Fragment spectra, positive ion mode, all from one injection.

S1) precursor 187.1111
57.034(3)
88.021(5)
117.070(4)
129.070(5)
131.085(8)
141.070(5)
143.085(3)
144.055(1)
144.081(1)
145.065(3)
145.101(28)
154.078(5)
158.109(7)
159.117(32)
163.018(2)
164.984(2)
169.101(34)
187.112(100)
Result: Ion formula C13H15O+; adduct and structure open. Estimated probability 0.99. Elutes at 5.1 min.
Peaks: m/z 57.034 C3H5O+; m/z 117.070 C9H9+ loss of C4H6O; m/z 129.070 C10H9+ loss of C3H6O; m/z 131.085 C10H11+ loss of C3H4O; m/z 141.070 C11H9+ loss of C2H6O; m/z 143.085 C11H11+ loss of C2H4O; m/z 145.065 C10H9O+ loss of C3H6; m/z 145.101 C11H13+ loss of C2H2O; m/z 154.078 C12H10+•; m/z 158.109 C12H14+•; m/z 159.117 C12H15+ loss of CO; m/z 169.101 C13H13+ loss of H2O; m/z 187.112 precursor

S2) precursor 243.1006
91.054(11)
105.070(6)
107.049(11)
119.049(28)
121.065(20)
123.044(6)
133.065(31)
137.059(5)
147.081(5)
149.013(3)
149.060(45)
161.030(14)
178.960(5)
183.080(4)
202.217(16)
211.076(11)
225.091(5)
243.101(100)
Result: Ion formula C15H15O3+; adduct and structure open. Estimated probability 1.00. Elutes at 5.0 min.
Peaks: m/z 91.054 C7H7+; m/z 105.070 C8H9+; m/z 107.049 C7H7O+; m/z 119.049 C8H7O+; m/z 121.065 C8H9O+; m/z 123.044 C7H7O2+; m/z 133.065 C9H9O+; m/z 137.059 C8H9O2+; m/z 147.081 C10H11O+ loss of C5H4O2; m/z 149.060 C9H9O2+ loss of C6H6O; m/z 183.080 C13H11O+ loss of C2H4O2; m/z 211.076 C14H11O2+ loss of CH4O; m/z 225.091 C15H13O2+ loss of H2O; m/z 243.101 precursor

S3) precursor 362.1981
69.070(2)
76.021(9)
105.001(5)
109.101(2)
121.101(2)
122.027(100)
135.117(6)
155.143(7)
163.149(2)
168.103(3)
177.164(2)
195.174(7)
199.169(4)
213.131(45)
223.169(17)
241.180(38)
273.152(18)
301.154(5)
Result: Ion C17H32NO5S+, likely [M+H]+ of C17H31NO5S; structure open. Estimated probability 0.98. Elutes at 5.1 min.
Peaks: m/z 76.021 C2H6NS+; m/z 105.001 C3H5O2S+; m/z 122.027 C3H8NO2S+; m/z 135.117 C10H15+; m/z 155.143 C10H19O+; m/z 195.174 C13H23O+; m/z 199.169 C12H23O2+; m/z 213.131 C12H21OS+; m/z 223.169 C14H23O2+; m/z 241.180 C14H25O3+; m/z 273.152 C14H25O3S+ loss of C3H7NO2

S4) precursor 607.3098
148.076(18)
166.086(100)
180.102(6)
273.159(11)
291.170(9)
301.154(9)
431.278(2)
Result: Ion formula C33H43N4O7+; adduct and structure open. Estimated probability 0.97. Elutes at 4.9 min.
Peaks: m/z 148.076 C9H10NO+; m/z 166.086 C9H12NO2+; m/z 180.102 C10H14NO2+; m/z 273.159 C16H21N2O2+; m/z 291.170 C16H23N2O3+; m/z 301.154 C17H21N2O3+

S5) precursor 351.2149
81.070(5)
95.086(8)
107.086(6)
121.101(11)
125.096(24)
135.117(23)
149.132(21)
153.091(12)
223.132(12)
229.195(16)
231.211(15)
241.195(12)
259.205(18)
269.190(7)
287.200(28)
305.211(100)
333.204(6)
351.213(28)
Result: Ion C20H31O5+, likely [M+H]+ of C20H30O5; structure open. Estimated probability 0.91. Elutes at 5.2 min.
Peaks: m/z 81.070 C6H9+; m/z 95.086 C7H11+; m/z 107.086 C8H11+; m/z 121.101 C9H13+; m/z 125.096 C8H13O+; m/z 135.117 C10H15+; m/z 149.132 C11H17+; m/z 153.091 C9H13O2+; m/z 223.132 C13H19O3+; m/z 229.195 C17H25+; m/z 231.211 C17H27+; m/z 241.195 C18H25+; m/z 259.205 C18H27O+ loss of C2H4O4; m/z 269.190 C19H25O+ loss of CH6O4; m/z 287.200 C19H27O2+ loss of CH2O2 + H2O; m/z 305.211 C19H29O3+ loss of CH2O2; m/z 351.213 precursor

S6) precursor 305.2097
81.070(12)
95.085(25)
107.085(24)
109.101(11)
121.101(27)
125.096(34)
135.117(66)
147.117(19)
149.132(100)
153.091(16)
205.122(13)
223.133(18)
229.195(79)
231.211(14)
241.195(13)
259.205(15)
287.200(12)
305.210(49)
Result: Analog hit: FA 18:3;O | [M+H-H2O]+ | delta +27.9949 | +CO. Ion formula C19H29O3+. Treat the relationship as a lead only. Co-elutes with S5, which gives this ion as a fragment: possibly formed in the source. Elutes at 5.2 min.
Peaks: m/z 81.070 C6H9+; m/z 95.085 C7H11+; m/z 107.085 C8H11+; m/z 109.101 C8H13+; m/z 121.101 C9H13+; m/z 125.096 C8H13O+; m/z 135.117 C10H15+; m/z 147.117 C11H15+; m/z 149.132 C11H17+; m/z 223.133 C13H19O3+ loss of C6H10; m/z 231.211 C17H27+ loss of C2H2O3; m/z 241.195 C18H25+ loss of CH2O2 + H2O; m/z 259.205 C18H27O+ loss of CH2O2; m/z 287.200 C19H27O2+ loss of H2O; m/z 305.210 precursor

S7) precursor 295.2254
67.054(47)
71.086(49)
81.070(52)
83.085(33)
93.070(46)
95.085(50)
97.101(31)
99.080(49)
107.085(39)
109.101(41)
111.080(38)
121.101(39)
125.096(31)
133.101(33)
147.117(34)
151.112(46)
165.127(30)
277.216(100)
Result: Ion formula C18H31O3+; adduct and structure open. Estimated probability 1.00. Elutes at 4.9 min.
Peaks: m/z 67.054 C5H7+; m/z 71.086 C5H11+; m/z 81.070 C6H9+; m/z 83.085 C6H11+; m/z 93.070 C7H9+; m/z 95.085 C7H11+; m/z 97.101 C7H13+; m/z 99.080 C6H11O+; m/z 107.085 C8H11+; m/z 109.101 C8H13+; m/z 111.080 C7H11O+; m/z 121.101 C9H13+; m/z 125.096 C8H13O+; m/z 133.101 C10H13+; m/z 147.117 C11H15+; m/z 151.112 C10H15O+; m/z 165.127 C11H17O+; m/z 277.216 C18H29O2+ loss of H2O

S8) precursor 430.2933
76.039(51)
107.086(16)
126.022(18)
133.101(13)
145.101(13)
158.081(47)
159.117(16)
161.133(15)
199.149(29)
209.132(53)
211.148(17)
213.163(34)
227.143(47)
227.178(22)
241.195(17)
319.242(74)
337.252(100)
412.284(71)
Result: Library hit: glycocholic acid; C26H43NO6; [M+H-2H2O]+; CC(CCC(=O)NCC(=O)O)C1CCC2C3C(O)CC4CC(O)CCC4(C)C3CC(O)C12C. Elutes at 5.0 min.
Peaks: m/z 76.039 C2H6NO2+; m/z 107.086 C8H11+; m/z 133.101 C10H13+; m/z 145.101 C11H13+; m/z 158.081 C7H12NO3+ (piece *C(C)CCC(=O)NCC(=O)O); m/z 159.117 C12H15+; m/z 161.133 C12H17+; m/z 199.149 C15H19+; m/z 209.132 C16H17+; m/z 211.148 C16H19+; m/z 213.163 C16H21+; m/z 227.143 C16H19O+; m/z 241.195 C18H25+; m/z 319.242 C24H31+; m/z 337.252 C24H33O+ loss of C2H7NO3; m/z 412.284 C26H38NO3+ loss of H2O

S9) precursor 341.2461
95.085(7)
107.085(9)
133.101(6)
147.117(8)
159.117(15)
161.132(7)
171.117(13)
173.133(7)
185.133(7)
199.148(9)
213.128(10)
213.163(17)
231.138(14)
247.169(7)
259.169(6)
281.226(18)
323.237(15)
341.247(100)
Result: Ion formula C23H33O2+; adduct and structure open. Estimated probability 1.00. Elutes at 5.2 min.
Peaks: m/z 95.085 C7H11+; m/z 107.085 C8H11+; m/z 133.101 C10H13+; m/z 147.117 C11H15+; m/z 159.117 C12H15+; m/z 161.132 C12H17+; m/z 171.117 C13H15+; m/z 173.133 C13H17+; m/z 185.133 C14H17+; m/z 199.148 C15H19+; m/z 213.128 C15H17O+; m/z 213.163 C16H21+; m/z 231.138 C15H19O2+; m/z 247.169 C16H23O2+ loss of C7H10; m/z 259.169 C17H23O2+ loss of C6H10; m/z 281.226 C21H29+ loss of C2H4O2; m/z 323.237 C23H31O+ loss of H2O; m/z 341.247 precursor

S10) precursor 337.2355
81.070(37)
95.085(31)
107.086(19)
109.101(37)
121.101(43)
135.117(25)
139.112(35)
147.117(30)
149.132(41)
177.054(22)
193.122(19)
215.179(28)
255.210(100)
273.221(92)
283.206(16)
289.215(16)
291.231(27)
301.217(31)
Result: Ion C20H33O4+, likely [M+H]+ of C20H32O4; structure open. Estimated probability 0.86. Elutes at 5.0 min.
Peaks: m/z 81.070 C6H9+; m/z 95.085 C7H11+; m/z 107.086 C8H11+; m/z 109.101 C8H13+; m/z 121.101 C9H13+; m/z 135.117 C10H15+; m/z 139.112 C9H15O+; m/z 147.117 C11H15+; m/z 149.132 C11H17+; m/z 177.054 C10H9O3+; m/z 193.122 C12H17O2+; m/z 215.179 C16H23+; m/z 255.210 C19H27+ loss of CH6O4; m/z 273.221 C19H29O+ loss of CH2O2 + H2O; m/z 283.206 C20H27O+ loss of 3 H2O; m/z 289.215 C19H29O2+ loss of CH4O2; m/z 291.231 C19H31O2+ loss of CH2O2; m/z 301.217 C20H29O2+ loss of 2 H2O

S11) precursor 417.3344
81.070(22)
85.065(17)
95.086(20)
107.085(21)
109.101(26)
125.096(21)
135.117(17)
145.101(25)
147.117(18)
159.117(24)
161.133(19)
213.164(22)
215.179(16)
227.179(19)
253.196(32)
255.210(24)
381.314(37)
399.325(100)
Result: Ion formula C27H45O3+; adduct and structure open. Estimated probability 1.00. Elutes at 5.1 min.
Peaks: m/z 81.070 C6H9+; m/z 85.065 C5H9O+; m/z 95.086 C7H11+; m/z 107.085 C8H11+; m/z 109.101 C8H13+; m/z 125.096 C8H13O+; m/z 135.117 C10H15+; m/z 145.101 C11H13+; m/z 147.117 C11H15+; m/z 159.117 C12H15+; m/z 161.133 C12H17+; m/z 213.164 C16H21+; m/z 215.179 C16H23+; m/z 227.179 C17H23+; m/z 255.210 C19H27+; m/z 381.314 C27H41O+ loss of 2 H2O; m/z 399.325 C27H43O2+ loss of H2O

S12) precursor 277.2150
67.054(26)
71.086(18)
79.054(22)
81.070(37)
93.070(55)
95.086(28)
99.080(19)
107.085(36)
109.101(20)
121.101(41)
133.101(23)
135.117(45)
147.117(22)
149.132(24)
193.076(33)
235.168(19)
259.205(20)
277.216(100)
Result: Ion formula C18H29O2+; adduct and structure open. Estimated probability 1.00. Possibly an in-source product of S7. Elutes at 4.9 min.
Peaks: m/z 67.054 C5H7+; m/z 71.086 C5H11+; m/z 79.054 C6H7+; m/z 81.070 C6H9+; m/z 93.070 C7H9+; m/z 95.086 C7H11+; m/z 99.080 C6H11O+; m/z 107.085 C8H11+; m/z 109.101 C8H13+; m/z 121.101 C9H13+; m/z 133.101 C10H13+; m/z 135.117 C10H15+; m/z 147.117 C11H15+; m/z 149.132 C11H17+; m/z 235.168 C15H23O2+ loss of C3H6; m/z 259.205 C18H27O+ loss of H2O; m/z 277.216 precursor

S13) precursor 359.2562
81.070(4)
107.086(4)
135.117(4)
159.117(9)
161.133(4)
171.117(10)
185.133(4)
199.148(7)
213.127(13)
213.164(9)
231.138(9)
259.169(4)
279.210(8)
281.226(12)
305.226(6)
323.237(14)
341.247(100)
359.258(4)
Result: Ion formula C23H35O3+; adduct and structure open. Class: Steroids and steroid derivatives. Estimated probability 1.00. Elutes at 5.2 min.
Peaks: m/z 159.117 C12H15+; m/z 171.117 C13H15+; m/z 185.133 C14H17+; m/z 199.148 C15H19+; m/z 213.127 C15H17O+; m/z 213.164 C16H21+; m/z 231.138 C15H19O2+; m/z 259.169 C17H23O2+; m/z 279.210 C21H27+ loss of C2H8O3; m/z 281.226 C21H29+ loss of C2H6O3; m/z 305.226 C23H29+ loss of 3 H2O; m/z 323.237 C23H31O+ loss of 2 H2O; m/z 341.247 C23H33O2+ loss of H2O; m/z 359.258 precursor

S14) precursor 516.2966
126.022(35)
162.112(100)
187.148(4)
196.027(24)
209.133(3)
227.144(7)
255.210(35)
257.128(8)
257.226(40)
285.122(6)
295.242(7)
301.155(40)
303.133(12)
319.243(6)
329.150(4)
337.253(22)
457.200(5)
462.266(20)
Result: Ion C26H46NO7S+, likely [M+H]+ of C26H45NO7S; structure open. Class: Steroids and steroid derivatives. Estimated probability 0.93. Elutes at 4.9 min.
Peaks: m/z 126.022 C2H8NO3S+; m/z 162.112 C7H16NO3+; m/z 196.027 C5H10NO5S+; m/z 227.144 C16H19O+; m/z 255.210 C19H27+; m/z 257.226 C19H29+; m/z 319.243 C24H31+; m/z 337.253 C24H33O+; m/z 462.266 C26H40NO4S+ loss of 3 H2O

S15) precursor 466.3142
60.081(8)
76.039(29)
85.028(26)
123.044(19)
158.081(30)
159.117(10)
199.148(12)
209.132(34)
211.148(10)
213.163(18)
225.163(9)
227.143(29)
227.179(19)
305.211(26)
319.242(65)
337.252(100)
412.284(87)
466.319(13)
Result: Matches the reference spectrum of glycocholic acid. Formula C26H43NO6, ion [M+H]+, structure CC(CCC(=O)NCC(=O)O)C1CCC2C3C(O)CC4CC(O)CCC4(C)C3CC(O)C12C. Elutes at 5.0 min.
Peaks: m/z 76.039 C2H6NO2+; m/z 158.081 C7H12NO3+ (piece *C(C)CCC(=O)NCC(=O)O); m/z 159.117 C12H15+; m/z 199.148 C15H19+; m/z 209.132 C16H17+; m/z 211.148 C16H19+; m/z 213.163 C16H21+; m/z 225.163 C17H21+; m/z 227.143 C16H19O+; m/z 227.179 C17H23+; m/z 319.242 C24H31+; m/z 337.252 C24H33O+; m/z 412.284 C26H38NO3+ loss of 3 H2O; m/z 466.319 precursor

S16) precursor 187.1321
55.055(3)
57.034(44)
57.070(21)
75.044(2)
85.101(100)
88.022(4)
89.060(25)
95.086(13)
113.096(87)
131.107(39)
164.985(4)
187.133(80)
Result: Ion formula C10H19O3+; adduct and structure open. Estimated probability 1.00. Elutes at 4.9 min.
Peaks: m/z 57.034 C3H5O+; m/z 57.070 C4H9+; m/z 85.101 C6H13+; m/z 89.060 C4H9O2+ loss of C6H10O; m/z 95.086 C7H11+ loss of C3H8O3; m/z 113.096 C7H13O+ loss of C3H6O2; m/z 131.107 C7H15O2+ loss of C3H4O; m/z 187.133 precursor

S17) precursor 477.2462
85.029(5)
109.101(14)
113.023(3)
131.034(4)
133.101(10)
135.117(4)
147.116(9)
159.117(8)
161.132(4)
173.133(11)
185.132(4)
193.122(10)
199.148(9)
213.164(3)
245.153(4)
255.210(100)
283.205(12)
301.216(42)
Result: Ion formula C26H37O8+; adduct and structure open. Estimated probability 0.96. Elutes at 5.2 min.
Peaks: m/z 85.029 C4H5O2+; m/z 109.101 C8H13+; m/z 133.101 C10H13+; m/z 147.116 C11H15+; m/z 159.117 C12H15+; m/z 161.132 C12H17+; m/z 173.133 C13H17+; m/z 193.122 C12H17O2+; m/z 199.148 C15H19+; m/z 255.210 C19H27+; m/z 283.205 C20H27O+; m/z 301.216 C20H29O2+

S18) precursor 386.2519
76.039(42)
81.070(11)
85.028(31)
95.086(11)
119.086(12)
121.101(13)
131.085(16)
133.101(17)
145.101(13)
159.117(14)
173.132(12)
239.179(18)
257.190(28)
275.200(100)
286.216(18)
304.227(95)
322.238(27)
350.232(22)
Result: Ion C20H36NO6+, likely [M+H]+ of C20H35NO6; structure open. Estimated probability 0.95. Elutes at 5.0 min.
Peaks: m/z 76.039 C2H6NO2+; m/z 81.070 C6H9+; m/z 85.028 C4H5O2+; m/z 95.086 C7H11+; m/z 119.086 C9H11+; m/z 121.101 C9H13+; m/z 131.085 C10H11+; m/z 133.101 C10H13+; m/z 145.101 C11H13+; m/z 159.117 C12H15+; m/z 173.132 C13H17+; m/z 239.179 C18H23+; m/z 257.190 C18H25O+; m/z 275.200 C18H27O2+; m/z 286.216 C19H28NO+; m/z 304.227 C19H30NO2+ loss of CH6O4; m/z 322.238 C19H32NO3+ loss of CH2O2 + H2O; m/z 350.232 C20H32NO4+ loss of 2 H2O

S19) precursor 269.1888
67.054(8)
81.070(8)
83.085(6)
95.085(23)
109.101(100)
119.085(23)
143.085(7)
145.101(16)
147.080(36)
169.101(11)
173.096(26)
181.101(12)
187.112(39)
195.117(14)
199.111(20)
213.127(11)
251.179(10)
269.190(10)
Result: Ion formula C19H25O+; adduct and structure open. Estimated probability 1.00. Elutes at 5.1 min.
Peaks: m/z 67.054 C5H7+; m/z 81.070 C6H9+; m/z 83.085 C6H11+; m/z 95.085 C7H11+; m/z 109.101 C8H13+; m/z 119.085 C9H11+; m/z 143.085 C11H11+; m/z 145.101 C11H13+; m/z 147.080 C10H11O+; m/z 169.101 C13H13+; m/z 173.096 C12H13O+ loss of C7H12; m/z 181.101 C14H13+ loss of C5H12O; m/z 187.112 C13H15O+ loss of C6H10; m/z 195.117 C15H15+ loss of C4H10O; m/z 199.111 C14H15O+ loss of C5H10; m/z 213.127 C15H17O+ loss of C4H8; m/z 251.179 C19H23+ loss of H2O; m/z 269.190 precursor

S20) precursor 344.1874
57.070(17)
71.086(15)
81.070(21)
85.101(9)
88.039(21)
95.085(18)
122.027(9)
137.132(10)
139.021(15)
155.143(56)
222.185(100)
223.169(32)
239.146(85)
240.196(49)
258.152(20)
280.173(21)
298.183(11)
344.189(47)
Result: Ion C17H30NO4S+, likely [M+H]+ of C17H29NO4S; structure open. Class: Carboxylic acids and derivatives. Estimated probability 0.78. Elutes at 5.1 min.
Peaks: m/z 57.070 C4H9+; m/z 71.086 C5H11+; m/z 81.070 C6H9+; m/z 85.101 C6H13+; m/z 88.039 C3H6NO2+; m/z 95.085 C7H11+; m/z 122.027 C3H8NO2S+; m/z 137.132 C10H17+; m/z 139.021 C7H7OS+; m/z 155.143 C10H19O+; m/z 222.185 C14H24NO+; m/z 223.169 C14H23O2+; m/z 239.146 C14H23OS+; m/z 240.196 C14H26NO2+; m/z 258.152 C13H24NO2S+ loss of C4H6O2; m/z 280.173 C16H26NOS+ loss of CH2O2 + H2O; m/z 298.183 C16H28NO2S+ loss of CH2O2; m/z 344.189 precursor

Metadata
Species: Nasua nasua
Instrument: Q Exactive
Method: LC-MS/MS, Q Exactive, DDA
Extract: 50% methanol
Material: feces
Dataset: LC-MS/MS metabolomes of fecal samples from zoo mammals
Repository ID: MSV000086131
